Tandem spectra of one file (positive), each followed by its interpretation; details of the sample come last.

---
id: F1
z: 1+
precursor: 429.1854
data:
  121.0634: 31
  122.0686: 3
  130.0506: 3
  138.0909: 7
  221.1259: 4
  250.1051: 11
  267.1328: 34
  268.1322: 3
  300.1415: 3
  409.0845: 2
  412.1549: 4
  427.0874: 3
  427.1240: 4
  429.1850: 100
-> Likely formula C19H28N2O9 ([M+H]+, ion C19H29N2O9+). Confidence 0.96. RT 1.0 min.
Possible structures for C19H28N2O9 [M+H]+ (probability): NC(CCC(=O)NCCc1ccc(OC2OC(CO)C(O)C(O)C2O)cc1)C(=O)O (in silico) (18%); NC(=O)CCC(NCCc1ccc(OC2OC(CO)C(O)C(O)C2O)cc1)C(=O)O (in silico) (4%); not listed (78%)
Peak assignments: m/z 121.0634 C8H9O+; m/z 138.0909 C8H12NO+; m/z 221.1259 C12H17N2O2+; m/z 250.1051 C13H16NO4+ (loss of C6H13NO5); m/z 267.1328 C13H19N2O4+ (loss of C6H10O5); m/z 268.1322 C17H18NO2+ (loss of C2H11NO7); m/z 300.1415 C14H22NO6+ (loss of C5H7NO3); m/z 429.1850 C19H29N2O9+ (precursor)

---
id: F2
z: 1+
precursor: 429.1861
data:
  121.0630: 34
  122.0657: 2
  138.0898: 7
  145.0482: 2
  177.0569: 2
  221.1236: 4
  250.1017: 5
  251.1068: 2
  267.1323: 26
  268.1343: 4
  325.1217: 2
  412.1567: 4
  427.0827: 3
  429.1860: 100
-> Likely formula C19H28N2O9 ([M+H]+, ion C19H29N2O9+). Confidence 0.94. RT 1.0 min.
Possible structures for C19H28N2O9 [M+H]+ (probability): NC(CCC(=O)NCCc1ccc(OC2OC(CO)C(O)C(O)C2O)cc1)C(=O)O (in silico) (18%); NC(=O)CCC(NCCc1ccc(OC2OC(CO)C(O)C(O)C2O)cc1)C(=O)O (in silico) (4%); not listed (78%)
Peak assignments: m/z 121.0630 C8H9O+; m/z 138.0898 C8H12NO+; m/z 145.0482 C6H9O4+; m/z 267.1323 C13H19N2O4+ (loss of C6H10O5); m/z 325.1217 C11H21N2O9+ (loss of C8H8); m/z 412.1567 C19H26NO9+ (loss of NH3); m/z 429.1860 C19H29N2O9+ (precursor)

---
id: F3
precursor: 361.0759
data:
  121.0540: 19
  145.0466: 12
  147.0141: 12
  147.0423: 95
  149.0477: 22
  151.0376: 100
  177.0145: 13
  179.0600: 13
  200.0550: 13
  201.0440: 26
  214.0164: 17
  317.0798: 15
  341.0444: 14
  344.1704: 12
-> Not annotated. RT 1.1 min.

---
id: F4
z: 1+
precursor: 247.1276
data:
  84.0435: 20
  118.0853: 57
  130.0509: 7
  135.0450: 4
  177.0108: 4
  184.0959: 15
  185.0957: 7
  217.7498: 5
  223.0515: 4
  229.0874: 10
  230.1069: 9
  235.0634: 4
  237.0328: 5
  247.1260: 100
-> Likely formula C10H18N2O5 ([M+H]+, ion C10H19N2O5+). Class: Carboxylic acids and derivatives. Confidence 0.94. RT 0.8 min.
Possible structures for C10H18N2O5 [M+H]+ (probability): gamma-glutamylvaline, CC(C)C(NC(=O)CCC(N)C(=O)O)C(=O)O (38%); 2-amino-5-[[(1S)-1-carboxybutyl]amino]-5-oxopentanoic acid, CCCC(NC(=O)CCC(N)C(=O)O)C(=O)O (18%); not listed (44%)
Peak assignments: m/z 84.0435 C4H6NO+ (loss of C6H13NO4); m/z 118.0853 C5H12NO2+ (loss of C5H7NO3); m/z 130.0509 C8H6N2+•; m/z 184.0959 C9H14NO3+ (loss of CH5NO2); m/z 247.1260 C10H19N2O5+ (precursor)

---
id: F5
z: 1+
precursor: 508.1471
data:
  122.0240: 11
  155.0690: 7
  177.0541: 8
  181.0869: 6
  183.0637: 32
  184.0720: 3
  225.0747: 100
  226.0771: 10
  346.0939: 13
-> Likely formula C20H29NO12S ([M+H]+, ion C20H30NO12S+). Confidence 0.95. RT 1.0 min.
Possible structures for C20H29NO12S [M+H]+ (probability): COc1cc(C(CC(=O)O)SCC(N)C(=O)OC2OC(CO)C(O)C(O)C2O)cc(OC)c1O (in silico) (11%); COc1cc(C(CC(=O)OC2OC(CO)C(O)C(O)C2O)SCC(N)C(=O)O)cc(OC)c1O (in silico) (3%); not listed (86%)
Peak assignments: m/z 155.0690 C8H11O3+; m/z 177.0541 C10H9O3+; m/z 183.0637 C9H11O4+; m/z 225.0747 C11H13O5+; m/z 346.0939 C14H20NO7S+ (loss of C6H10O5)

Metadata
Organism: Citrus sinensis
Instrument: maXis 4G
Preparation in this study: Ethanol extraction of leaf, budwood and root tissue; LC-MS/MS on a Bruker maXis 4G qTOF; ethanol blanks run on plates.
Strain: Temple scion
Genotype: rootstock Cleopatra Mandarin
Setting: orchard grove
Material: Leaf
Disease rating: 3
Extract: ethanol
Project: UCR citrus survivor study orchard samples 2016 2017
